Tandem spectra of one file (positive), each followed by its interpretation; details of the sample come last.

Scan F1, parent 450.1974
mz:57.0344 int:6 C3H5O+
mz:69.0341 int:20 C4H5O+
mz:73.0293 int:4
mz:85.0289 int:25 C4H5O2+
mz:87.0446 int:31 C4H7O2+
mz:97.0288 int:38 C5H5O2+
mz:115.0393 int:91 C5H7O3+
mz:121.0650 int:34 C8H9O+
mz:127.0389 int:15 C6H7O3+
mz:133.0496 int:100 C5H9O4+
mz:145.0494 int:32 C6H9O4+
mz:145.0647 int:20 C10H9O+
mz:150.0765 int:20 C5H12NO4+
mz:158.8457 int:4
mz:163.0608 int:7 C6H11O5+
mz:163.0755 int:15 C10H11O2+
mz:175.0754 int:5 C11H11O2+
mz:187.0756 int:11 C12H11O2+
mz:189.9609 int:5
mz:199.2002 int:4
mz:205.0866 int:12 C12H13O3+
mz:217.0859 int:24 C13H13O3+
mz:235.0961 int:7 C13H15O4+
mz:247.0974 int:13 C14H15O4+
mz:265.1092 int:6
mz:280.2643 int:4
mz:337.3815 int:8
Call: The ion is C19H32NO11+. Likely class: Phenols. (p = 1.00). It comes off at 3.1 min.

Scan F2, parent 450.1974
mz:57.0343 int:9 C3H5O+
mz:69.0342 int:20 C4H5O+
mz:70.9111 int:6
mz:73.0292 int:8 C3H5O2+
mz:85.0289 int:30 C4H5O2+
mz:87.0447 int:32 C4H7O2+
mz:97.0290 int:41 C5H5O2+
mz:115.0393 int:89 C5H7O3+
mz:121.0652 int:30 C8H9O+
mz:127.0391 int:9 C6H7O3+
mz:133.0498 int:100 C5H9O4+
mz:145.0494 int:23 C6H9O4+
mz:145.0651 int:25 C10H9O+
mz:150.0762 int:19 C5H12NO4+
mz:163.0753 int:16 C10H11O2+
mz:175.0755 int:13 C11H11O2+
mz:187.0753 int:18 C12H11O2+
mz:205.0867 int:14 C12H13O3+
mz:207.9430 int:6
mz:217.0860 int:19 C13H13O3+
mz:235.0975 int:9 C13H15O4+
mz:242.8975 int:6
mz:244.7232 int:7
mz:247.0977 int:8 C14H15O4+
mz:281.1780 int:7
mz:337.3050 int:10
mz:337.3406 int:13
mz:337.4040 int:6
Call: [M+NH4]+ of C19H28O11: osmanthuside H, OCC1(O)COC(OCC2OC(OCCc3ccc(O)cc3)C(O)C(O)C2O)C1O, or an isomer much like it. Likely class: Phenols. (p = 0.91). It comes off at 2.9 min.

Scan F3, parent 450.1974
mz:69.0342 int:16 C4H5O+
mz:73.0291 int:7 C3H5O2+
mz:85.0290 int:27 C4H5O2+
mz:87.0446 int:28 C4H7O2+
mz:97.0289 int:34 C5H5O2+
mz:115.0392 int:95 C5H7O3+
mz:121.0651 int:33 C8H9O+
mz:127.0391 int:11 C6H7O3+
mz:133.0497 int:100 C5H9O4+
mz:145.0498 int:24 C6H9O4+
mz:145.0646 int:23 C10H9O+
mz:150.0761 int:20 C5H12NO4+
mz:163.0607 int:6 C6H11O5+
mz:163.0754 int:15 C10H11O2+
mz:175.0755 int:8 C11H11O2+
mz:179.0700 int:3
mz:187.0761 int:13 C12H11O2+
mz:205.0863 int:12 C12H13O3+
mz:217.0862 int:20 C13H13O3+
mz:229.0859 int:5 C14H13O3+
mz:235.0962 int:7 C13H15O4+
mz:241.0701 int:6 C11H13O6+
mz:247.0964 int:7 C14H15O4+
mz:259.0813 int:5 C11H15O7+
mz:265.1085 int:4
mz:277.0920 int:3
mz:295.1028 int:3
mz:365.1239 int:3
Call: The ion is C19H32NO11+. Likely class: Phenols. (p = 1.00). It comes off at 3.2 min.

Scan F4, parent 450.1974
mz:69.0342 int:12 C4H5O+
mz:73.0288 int:8 C3H5O2+
mz:85.0289 int:29 C4H5O2+
mz:87.0444 int:38 C4H7O2+
mz:97.0290 int:41 C5H5O2+
mz:115.0392 int:100 C5H7O3+
mz:121.0647 int:36 C8H9O+
mz:127.0391 int:15 C6H7O3+
mz:133.0496 int:100 C5H9O4+
mz:145.0495 int:21 C6H9O4+
mz:145.0650 int:18 C10H9O+
mz:150.0762 int:18 C5H12NO4+
mz:163.0614 int:11
mz:163.0756 int:18 C10H11O2+
mz:175.0751 int:9 C11H11O2+
mz:187.0751 int:18 C12H11O2+
mz:204.1808 int:7
mz:205.0860 int:19 C12H13O3+
mz:217.0861 int:26 C13H13O3+
mz:229.0862 int:10 C14H13O3+
mz:247.0971 int:8 C14H15O4+
mz:306.1505 int:6
mz:335.0388 int:7
mz:337.3159 int:11
mz:337.3501 int:13
Call: [M+NH4]+ of C19H28O11: osmanthuside H, OCC1(O)COC(OCC2OC(OCCc3ccc(O)cc3)C(O)C(O)C2O)C1O, or an isomer much like it. (p = 0.91). It comes off at 3.0 min.

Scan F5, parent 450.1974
mz:69.0342 int:16 C4H5O+
mz:79.1045 int:5
mz:85.0290 int:22 C4H5O2+
mz:87.0446 int:22 C4H7O2+
mz:97.0288 int:33 C5H5O2+
mz:115.0392 int:100 C5H7O3+
mz:121.0649 int:30 C8H9O+
mz:127.0397 int:10 C6H7O3+
mz:133.0496 int:86 C5H9O4+
mz:145.0494 int:17 C6H9O4+
mz:145.0650 int:14 C10H9O+
mz:150.0762 int:17 C5H12NO4+
mz:163.0597 int:6 C6H11O5+
mz:163.0753 int:12 C10H11O2+
mz:175.0751 int:8 C11H11O2+
mz:187.0753 int:14 C12H11O2+
mz:205.0858 int:12 C12H13O3+
mz:217.0854 int:14 C13H13O3+
mz:229.0856 int:8 C14H13O3+
mz:235.0972 int:7 C13H15O4+
mz:247.0974 int:8 C14H15O4+
mz:265.1068 int:7
Call: [M+NH4]+ of C19H28O11: osmanthuside H, OCC1(O)COC(OCC2OC(OCCc3ccc(O)cc3)C(O)C(O)C2O)C1O, or an isomer much like it. Likely class: Phenols. (p = 0.92). It comes off at 3.0 min.

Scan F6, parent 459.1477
mz:60.0490 int:3
mz:185.0418 int:8 C6H10NaO5+
mz:195.0265 int:19 C7H8NaO5+
mz:255.0835 int:3
mz:265.0684 int:100 C11H14NaO6+
mz:279.0841 int:84 C12H16NaO6+
mz:297.0942 int:28 C12H18NaO7+
mz:395.0938 int:5
mz:399.1257 int:16 C16H24NaO10+ (C2H4O2 lost)
mz:427.1211 int:73 C17H24NaO11+ (CH4O lost)
mz:459.1481 int:94 precursor
Call: Ion C18H28NaO12+, likely [M+Na]+ of C18H28O12; structure open. Likely class: Prenol lipids. (p = 0.99). It comes off at 3.1 min.

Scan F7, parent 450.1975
mz:69.0342 int:17 C4H5O+
mz:73.0289 int:9 C3H5O2+
mz:75.0520 int:6
mz:85.0288 int:29 C4H5O2+
mz:87.0445 int:34 C4H7O2+
mz:97.0289 int:37 C5H5O2+
mz:110.9346 int:5
mz:115.0394 int:100 C5H7O3+
mz:121.0652 int:37 C8H9O+
mz:127.0396 int:11 C6H7O3+
mz:133.0495 int:95 C5H9O4+
mz:145.0499 int:21 C6H9O4+
mz:145.0647 int:21 C10H9O+
mz:150.0761 int:21 C5H12NO4+
mz:163.0614 int:8
mz:163.0748 int:11 C10H11O2+
mz:186.0128 int:6
mz:187.0749 int:15 C12H11O2+
mz:194.1466 int:6
mz:205.0864 int:12 C12H13O3+
mz:207.7924 int:5
mz:217.0863 int:21 C13H13O3+
mz:265.1064 int:13
mz:335.1230 int:6
mz:342.6688 int:6
mz:402.2164 int:7
Call: The ion is C19H32NO11+. Likely class: Phenols. (p = 1.00). It comes off at 3.0 min.

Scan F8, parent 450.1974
mz:57.0343 int:3
mz:69.0342 int:18 C4H5O+
mz:85.0290 int:25 C4H5O2+
mz:87.0446 int:35 C4H7O2+
mz:97.0288 int:37 C5H5O2+
mz:115.0393 int:97 C5H7O3+
mz:121.0650 int:29 C8H9O+
mz:127.0391 int:9 C6H7O3+
mz:133.0496 int:100 C5H9O4+
mz:145.0498 int:21 C6H9O4+
mz:145.0649 int:25 C10H9O+
mz:150.0762 int:18 C5H12NO4+
mz:163.0605 int:5 C6H11O5+
mz:163.0755 int:17 C10H11O2+
mz:169.0499 int:2
mz:175.0753 int:9 C11H11O2+
mz:179.0702 int:2
mz:187.0753 int:13 C12H11O2+
mz:205.0862 int:12 C12H13O3+
mz:217.0861 int:20 C13H13O3+
mz:229.0867 int:6 C14H13O3+
mz:235.0966 int:6 C13H15O4+
mz:241.0701 int:3
mz:247.0968 int:6 C14H15O4+
mz:259.0810 int:4 C11H15O7+
mz:265.1070 int:5
mz:277.0917 int:3
mz:295.1025 int:2
Call: [M+NH4]+ of C19H28O11: osmanthuside H, OCC1(O)COC(OCC2OC(OCCc3ccc(O)cc3)C(O)C(O)C2O)C1O, or an isomer much like it. Likely class: Phenols. (p = 0.92). It comes off at 3.3 min.

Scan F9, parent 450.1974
mz:57.0343 int:3
mz:69.0343 int:19 C4H5O+
mz:73.0290 int:15 C3H5O2+
mz:85.0290 int:34 C4H5O2+
mz:87.0444 int:28 C4H7O2+
mz:97.0288 int:42 C5H5O2+
mz:115.0392 int:100 C5H7O3+
mz:121.0651 int:47 C8H9O+
mz:127.0392 int:16 C6H7O3+
mz:133.0497 int:96 C5H9O4+
mz:145.0495 int:29 C6H9O4+
mz:145.0645 int:22 C10H9O+
mz:150.0763 int:20 C5H12NO4+
mz:163.0604 int:11 C6H11O5+
mz:163.0753 int:18 C10H11O2+
mz:168.2201 int:4
mz:175.0760 int:8 C11H11O2+
mz:179.0699 int:5 C10H11O3+
mz:187.0749 int:18 C12H11O2+
mz:205.0859 int:19 C12H13O3+
mz:217.0865 int:25 C13H13O3+
mz:229.0866 int:13 C14H13O3+
mz:235.0964 int:8 C13H15O4+
mz:247.0967 int:7 C14H15O4+
mz:255.0406 int:4
mz:259.0815 int:8 C11H15O7+
mz:265.1072 int:8
mz:277.0905 int:6
Call: [M+NH4]+ of C19H28O11: osmanthuside H, OCC1(O)COC(OCC2OC(OCCc3ccc(O)cc3)C(O)C(O)C2O)C1O, or an isomer much like it. Likely class: Phenols. (p = 0.92). It comes off at 3.2 min.

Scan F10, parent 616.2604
mz:85.0290 int:5 C4H5O2+
mz:239.1065 int:13 C16H15O2+
mz:257.1171 int:100 C16H17O3+
mz:275.1280 int:13 C16H19O4+
mz:323.1284 int:3
Call: Ion C28H42NO14+, likely [M+NH4]+ of C28H38O14; structure open. (p = 0.99). It comes off at 3.3 min.
Ranked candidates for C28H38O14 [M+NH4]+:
- COc1cccc2c(OC3OC(COC4OC(CO)C(O)C(O)C4O)C(O)C(O)C3O)c3c(c(O)c12)C(C)OC(C)C3, p=31%
- none of these, p=69%

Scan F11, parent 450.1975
mz:57.0341 int:6 C3H5O+
mz:69.0342 int:9 C4H5O+
mz:73.0291 int:9 C3H5O2+
mz:85.0246 int:7
mz:85.0290 int:32 C4H5O2+
mz:87.0446 int:37 C4H7O2+
mz:97.0288 int:46 C5H5O2+
mz:115.0392 int:100 C5H7O3+
mz:121.0650 int:37 C8H9O+
mz:127.0395 int:12 C6H7O3+
mz:133.0496 int:94 C5H9O4+
mz:145.0497 int:22 C6H9O4+
mz:145.0649 int:34 C10H9O+
mz:150.0764 int:20 C5H12NO4+
mz:163.0753 int:21 C10H11O2+
mz:175.0752 int:9 C11H11O2+
mz:187.0755 int:22 C12H11O2+
mz:205.0860 int:18 C12H13O3+
mz:217.0857 int:21 C13H13O3+
mz:235.0969 int:7 C13H15O4+
mz:247.0970 int:17 C14H15O4+
mz:254.0850 int:7
mz:259.0826 int:8
mz:292.1990 int:7
mz:337.3410 int:18
mz:337.3833 int:9
Call: The ion is C19H32NO11+. Likely class: Phenols. (p = 1.00). It comes off at 2.9 min.

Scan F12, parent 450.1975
mz:69.0343 int:15 C4H5O+
mz:73.0292 int:9 C3H5O2+
mz:85.0291 int:33 C4H5O2+
mz:87.0445 int:28 C4H7O2+
mz:97.0289 int:40 C5H5O2+
mz:104.0372 int:6
mz:106.9846 int:5
mz:115.0393 int:100 C5H7O3+
mz:121.0649 int:29 C8H9O+
mz:122.0125 int:5
mz:127.0391 int:13 C6H7O3+
mz:133.0496 int:94 C5H9O4+
mz:145.0502 int:29 C6H9O4+
mz:145.0650 int:13 C10H9O+
mz:150.0764 int:16 C5H12NO4+
mz:163.0600 int:5 C6H11O5+
mz:163.0751 int:14 C10H11O2+
mz:175.0747 int:11 C11H11O2+
mz:187.0753 int:11 C12H11O2+
mz:204.2272 int:5
mz:205.0867 int:13 C12H13O3+
mz:217.0865 int:21 C13H13O3+
mz:229.0863 int:8 C14H13O3+
mz:235.0962 int:8 C13H15O4+
mz:247.0960 int:8 C14H15O4+
mz:259.0786 int:6
Call: [M+NH4]+ of C19H28O11: osmanthuside H, OCC1(O)COC(OCC2OC(OCCc3ccc(O)cc3)C(O)C(O)C2O)C1O, or an isomer much like it. Likely class: Phenols. (p = 0.92). It comes off at 3.1 min.

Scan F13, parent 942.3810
mz:85.0290 int:49 C4H5O2+
mz:91.0396 int:3
mz:97.0290 int:12 C5H5O2+
mz:109.0294 int:3
mz:121.0650 int:64 C8H9O+
mz:127.0392 int:23 C6H7O3+
mz:145.0495 int:100 C6H9O4+
mz:163.0602 int:47 C6H11O5+
mz:179.0703 int:9 C10H11O3+
mz:182.7893 int:3
mz:187.0755 int:45 C12H11O2+
mz:205.0860 int:49 C12H13O3+
mz:211.0753 int:3
mz:229.0863 int:25 C14H13O3+
mz:235.0961 int:6 C13H15O4+
mz:247.0964 int:37 C14H15O4+
mz:265.1068 int:42 C14H17O5+
mz:301.1290 int:16 C14H21O7+
mz:325.1126 int:25 C12H21O10+
mz:356.9932 int:3
mz:367.9822 int:3
Call: The ion is C40H64NO24+. Another ion of the same compound would help confirm this. (p = 0.97). It comes off at 3.4 min.

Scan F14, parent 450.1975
mz:61.0291 int:4 C2H5O2+
mz:69.0341 int:18 C4H5O+
mz:73.0292 int:6 C3H5O2+
mz:85.0290 int:28 C4H5O2+
mz:87.0447 int:30 C4H7O2+
mz:97.0288 int:36 C5H5O2+
mz:115.0393 int:89 C5H7O3+
mz:121.0649 int:25 C8H9O+
mz:127.0392 int:18 C6H7O3+
mz:133.0496 int:100 C5H9O4+
mz:145.0495 int:28 C6H9O4+
mz:145.0650 int:18 C10H9O+
mz:150.0759 int:19 C5H12NO4+
mz:163.0609 int:9 C6H11O5+
mz:163.0755 int:17 C10H11O2+
mz:175.0754 int:9 C11H11O2+
mz:187.0756 int:15 C12H11O2+
mz:205.0866 int:19 C12H13O3+
mz:217.0855 int:19 C13H13O3+
mz:221.8192 int:4
mz:235.0965 int:9 C13H15O4+
mz:247.0959 int:10 C14H15O4+
mz:265.1080 int:6
mz:318.1468 int:5
Call: [M+NH4]+ of C19H28O11: osmanthuside H, OCC1(O)COC(OCC2OC(OCCc3ccc(O)cc3)C(O)C(O)C2O)C1O, or an isomer much like it. (p = 0.92). It comes off at 3.1 min.

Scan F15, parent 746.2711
mz:85.0290 int:6 C4H5O2+
mz:91.0394 int:5 C3H7O3+
mz:97.0289 int:3
mz:127.0391 int:6 C6H7O3+
mz:145.0494 int:11 C6H9O4+
mz:151.0390 int:52 C8H7O3+
mz:163.0600 int:13 C6H11O5+
mz:165.0547 int:100 C9H9O3+
mz:193.0495 int:12 C10H9O4+
mz:207.0655 int:6 C11H11O4+
mz:211.0602 int:8 C10H11O5+
mz:225.0757 int:48 C11H13O5+
mz:243.0861 int:4
mz:325.1129 int:2
Call: The ion is C29H48NO21+. Likely class: Prenol lipids. (p = 0.99). It comes off at 3.3 min.

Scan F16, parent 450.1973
mz:57.0344 int:3
mz:59.0501 int:3
mz:69.0343 int:16 C4H5O+
mz:73.0292 int:4 C3H5O2+
mz:85.0290 int:25 C4H5O2+
mz:87.0447 int:31 C4H7O2+
mz:97.0288 int:36 C5H5O2+
mz:115.0393 int:100 C5H7O3+
mz:121.0650 int:35 C8H9O+
mz:127.0392 int:14 C6H7O3+
mz:133.0497 int:98 C5H9O4+
mz:145.0500 int:24 C6H9O4+
mz:145.0648 int:26 C10H9O+
mz:150.0762 int:19 C5H12NO4+
mz:163.0600 int:7 C6H11O5+
mz:163.0750 int:12 C10H11O2+
mz:172.0660 int:3
mz:175.0754 int:7 C11H11O2+
mz:187.0751 int:12 C12H11O2+
mz:205.0862 int:13 C12H13O3+
mz:217.0859 int:20 C13H13O3+
mz:229.0863 int:8 C14H13O3+
mz:235.0962 int:7 C13H15O4+
mz:241.0727 int:3
mz:247.0961 int:6 C14H15O4+
mz:265.1072 int:9
mz:276.1149 int:3
mz:317.9810 int:3
Call: [M+NH4]+ of C19H28O11: osmanthuside H, OCC1(O)COC(OCC2OC(OCCc3ccc(O)cc3)C(O)C(O)C2O)C1O, or an isomer much like it. Likely class: Phenols. (p = 0.92). It comes off at 3.2 min.

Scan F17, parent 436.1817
mz:85.0291 int:2
mz:87.0445 int:4
mz:97.0287 int:5 C5H5O2+
mz:107.0495 int:100 C7H7O+
mz:115.0394 int:14 C5H7O3+
mz:133.0495 int:16 C5H9O4+
mz:150.0763 int:4
mz:337.2931 int:4
mz:337.3301 int:4
Call: Ion C18H30NO11+, likely [M+NH4]+ of C18H26O11; structure open. (p = 0.99). It comes off at 2.9 min.
Ranked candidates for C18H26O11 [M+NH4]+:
- OCc1ccccc1OC1OC(COC2OCC(O)(CO)C2O)C(O)C(O)C1O, p=5%
- OCc1ccc(OC2OC(COC3OCC(O)(CO)C3O)C(O)C(O)C2O)cc1, p=5%
- OCC1(O)COC(OCC2OC(OCc3ccc(O)cc3)C(O)C(O)C2O)C1O, p=5%
- OCC1OC(OCc2ccc(O)cc2)C(O)C(O)C1(O)C1OCC(O)(CO)C1O, p=4%
- none of these, p=81%

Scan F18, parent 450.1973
mz:57.0343 int:5 C3H5O+
mz:69.0342 int:17 C4H5O+
mz:73.0292 int:4 C3H5O2+
mz:85.0291 int:22 C4H5O2+
mz:87.0447 int:27 C4H7O2+
mz:95.0665 int:3
mz:97.0289 int:36 C5H5O2+
mz:115.0393 int:91 C5H7O3+
mz:121.0650 int:32 C8H9O+
mz:127.0392 int:10 C6H7O3+
mz:133.0497 int:100 C5H9O4+
mz:145.0496 int:22 C6H9O4+
mz:145.0648 int:21 C10H9O+
mz:150.0760 int:18 C5H12NO4+
mz:160.0319 int:3
mz:163.0605 int:7 C6H11O5+
mz:163.0756 int:14 C10H11O2+
mz:175.0757 int:8 C11H11O2+
mz:187.0750 int:14 C12H11O2+
mz:205.0857 int:14 C12H13O3+
mz:217.0861 int:19 C13H13O3+
mz:229.0866 int:8 C14H13O3+
mz:235.0966 int:7 C13H15O4+
mz:247.0978 int:6
mz:259.0828 int:4
mz:277.0924 int:4 C11H17O8+
mz:282.1387 int:3
mz:295.1045 int:4
Call: [M+NH4]+ of C19H28O11: osmanthuside H, OCC1(O)COC(OCC2OC(OCCc3ccc(O)cc3)C(O)C(O)C2O)C1O, or an isomer much like it. (p = 0.92). It comes off at 3.1 min.

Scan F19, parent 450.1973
mz:57.0343 int:5 C3H5O+
mz:69.0343 int:15 C4H5O+
mz:73.0292 int:5 C3H5O2+
mz:85.0289 int:26 C4H5O2+
mz:87.0446 int:33 C4H7O2+
mz:97.0288 int:39 C5H5O2+
mz:115.0392 int:85 C5H7O3+
mz:121.0651 int:36 C8H9O+
mz:127.0390 int:9 C6H7O3+
mz:131.0654 int:4
mz:133.0496 int:100 C5H9O4+
mz:145.0498 int:20 C6H9O4+
mz:145.0648 int:26 C10H9O+
mz:150.0762 int:17 C5H12NO4+
mz:163.0612 int:7
mz:163.0755 int:18 C10H11O2+
mz:175.0759 int:6 C11H11O2+
mz:187.0754 int:12 C12H11O2+
mz:205.0864 int:15 C12H13O3+
mz:217.0859 int:16 C13H13O3+
mz:229.0876 int:5
mz:235.0967 int:10 C13H15O4+
mz:247.0963 int:6 C14H15O4+
mz:265.1076 int:5
mz:277.0929 int:4 C11H17O8+
mz:277.1404 int:4
mz:331.1688 int:4
mz:429.5200 int:4
Call: [M+NH4]+ of C19H28O11: osmanthuside H, OCC1(O)COC(OCC2OC(OCCc3ccc(O)cc3)C(O)C(O)C2O)C1O, or an isomer much like it. Likely class: Phenols. (p = 0.92). It comes off at 3.1 min.

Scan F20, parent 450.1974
mz:62.0479 int:6
mz:69.0341 int:15 C4H5O+
mz:73.0290 int:11 C3H5O2+
mz:85.0290 int:23 C4H5O2+
mz:87.0448 int:32 C4H7O2+
mz:97.0289 int:40 C5H5O2+
mz:112.9039 int:6
mz:115.0393 int:100 C5H7O3+
mz:121.0650 int:41 C8H9O+
mz:127.0395 int:6 C6H7O3+
mz:133.0496 int:93 C5H9O4+
mz:145.0500 int:18 C6H9O4+
mz:145.0649 int:18 C10H9O+
mz:150.0762 int:18 C5H12NO4+
mz:163.0600 int:6 C6H11O5+
mz:163.0753 int:16 C10H11O2+
mz:174.8093 int:7
mz:175.0748 int:8 C11H11O2+
mz:187.0760 int:13 C12H11O2+
mz:205.0859 int:15 C12H13O3+
mz:217.0862 int:17 C13H13O3+
mz:229.0854 int:9 C14H13O3+
mz:235.0967 int:7 C13H15O4+
mz:247.0970 int:11 C14H15O4+
mz:312.1293 int:6 C11H22NO9+
mz:337.2724 int:8
mz:337.3095 int:14
Call: [M+NH4]+ of C19H28O11: osmanthuside H, OCC1(O)COC(OCC2OC(OCCc3ccc(O)cc3)C(O)C(O)C2O)C1O, or an isomer much like it. Likely class: Phenols. (p = 0.91). It comes off at 3.0 min.

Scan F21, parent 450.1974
mz:57.0343 int:5 C3H5O+
mz:69.0342 int:15 C4H5O+
mz:73.0291 int:11 C3H5O2+
mz:85.0290 int:30 C4H5O2+
mz:87.0446 int:30 C4H7O2+
mz:97.0289 int:40 C5H5O2+
mz:115.0393 int:98 C5H7O3+
mz:121.0651 int:35 C8H9O+
mz:127.0392 int:15 C6H7O3+
mz:133.0497 int:100 C5H9O4+
mz:145.0496 int:29 C6H9O4+
mz:145.0648 int:24 C10H9O+
mz:150.0762 int:21 C5H12NO4+
mz:163.0602 int:9 C6H11O5+
mz:163.0754 int:17 C10H11O2+
mz:175.0753 int:8 C11H11O2+
mz:179.0707 int:3
mz:181.0858 int:3
mz:187.0752 int:16 C12H11O2+
mz:205.0861 int:16 C12H13O3+
mz:217.0859 int:22 C13H13O3+
mz:229.0867 int:7 C14H13O3+
mz:235.0969 int:10 C13H15O4+
mz:241.0701 int:4
mz:247.0966 int:9 C14H15O4+
mz:259.0822 int:6 C11H15O7+
mz:265.1064 int:7
mz:295.1029 int:4 C11H19O9+
Call: The ion is C19H32NO11+. Likely class: Phenols. (p = 1.00). It comes off at 3.3 min.

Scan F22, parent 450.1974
mz:54.9579 int:4
mz:60.0708 int:4
mz:69.0343 int:16 C4H5O+
mz:73.0290 int:7
mz:85.0291 int:26 C4H5O2+
mz:87.0445 int:31 C4H7O2+
mz:89.9657 int:5
mz:97.0288 int:36 C5H5O2+
mz:115.0392 int:100 C5H7O3+
mz:121.0649 int:31 C8H9O+
mz:127.0392 int:11 C6H7O3+
mz:133.0496 int:85 C5H9O4+
mz:145.0496 int:24 C6H9O4+
mz:145.0649 int:23 C10H9O+
mz:150.0763 int:11 C5H12NO4+
mz:163.0610 int:6 C6H11O5+
mz:163.0753 int:10 C10H11O2+
mz:175.0754 int:11 C11H11O2+
mz:179.0713 int:8 C10H11O3+
mz:187.0757 int:16 C12H11O2+
mz:205.0867 int:13 C12H13O3+
mz:217.0860 int:14 C13H13O3+
mz:223.0614 int:7
mz:235.0967 int:9 C13H15O4+
mz:257.2184 int:6
mz:277.0913 int:5 C11H17O8+
mz:295.1003 int:6
mz:421.3657 int:6
Call: [M+NH4]+ of osmanthuside H (C19H28O11); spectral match. OCC1(O)COC(OCC2OC(OCCc3ccc(O)cc3)C(O)C(O)C2O)C1O The spectrum does not separate it from Darendoside A (OCC1OC(OCCc2ccc(O)cc2)C(OC2OCC(O)(CO)C2O)C(O)C1O). Compound class: Organooxygen compounds. It comes off at 3.0 min.

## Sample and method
Species: Osmanthus fragrans
Instrument: Orbitrap Fusion
Run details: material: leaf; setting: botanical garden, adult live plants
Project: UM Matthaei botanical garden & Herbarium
